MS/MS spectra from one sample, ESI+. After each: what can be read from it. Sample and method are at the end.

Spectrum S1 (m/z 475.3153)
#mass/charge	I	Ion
95.0849	1.68	C7H11+
110.0957	0.96	C7H12N+
123.0800	0.72	C8H11O+
140.1062	0.87	C8H14NO+
154.1218	0.65	C9H16NO+
155.1061	0.66	C9H15O2+
165.0902	0.80	C10H13O2+
180.1009	1.29	C10H14NO2+
197.1277	1.70	C10H17N2O2+
229.1566	3.57	C16H21O+
247.1681	3.89	C16H23O2+
276.1945	5.23	C17H26NO2+
277.1982	0.79
295.2005	1.05	C16H27N2O3+
309.2159	3.20	C17H29N2O3+
323.2313	1.79	C18H31N2O3+
411.2996	0.87
439.2934	1.44	C27H39N2O3+ (2 H2O lost)
447.3202	1.68	C26H43N2O4+ (CO lost)
457.3042	13.59	C27H41N2O4+ (H2O lost)
458.3073	4.87
475.3144	100.00	C27H43N2O5+ (precursor)
Result: The ion is C27H43N2O5+. RT = 375 s

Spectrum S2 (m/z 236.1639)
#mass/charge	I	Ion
151.0743	2.87
152.0779	3.14
168.0561	7.35
176.1051	1.62
190.1580	79.12	C13H20N+ (CH2O2 lost)
192.0559	20.05
200.0615	5.62
208.1678	2.74
211.0535	1.88
212.0612	1.83
216.0557	15.25
218.1523	11.89	C14H20NO+ (H2O lost)
220.0504	12.13
221.0948	3.16
224.0613	16.41
230.0713	2.38
236.1642	100.00	C14H22NO2+ (precursor)
Result: The ion is C14H22NO2+. RT = 377 s

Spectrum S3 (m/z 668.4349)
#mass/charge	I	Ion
88.0385	28.49	C3H6NO2+
107.0845	8.86	C8H11+
111.0793	9.34	C7H11O+
121.1003	14.09	C9H13+
135.1160	8.62	C10H15+
155.1057	25.81	C9H15O2+
161.0948	9.47	C11H13O+
175.1472	14.51	C13H19+
185.1173	9.50
193.1219	9.14	C12H17O2+
193.1569	8.82	C13H21O+
211.1315	19.40	C12H19O3+
211.1671	15.26	C13H23O2+
257.1364	11.57	C13H21O5+
280.1888	24.65	C16H26NO3+
298.1994	79.83	C16H28NO4+
376.2825	12.38	C23H38NO3+
394.2940	9.80
624.4403	10.11
632.4105	16.36	C36H58NO8+ (2 H2O lost)
650.4244	38.75
668.4348	100.00	C36H62NO10+ (precursor)
Result: The ion is C36H62NO10+. RT = 394 s

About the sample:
Source given for the study: environmental samples
Instrument: LTQ Orbitrap Elite
Material: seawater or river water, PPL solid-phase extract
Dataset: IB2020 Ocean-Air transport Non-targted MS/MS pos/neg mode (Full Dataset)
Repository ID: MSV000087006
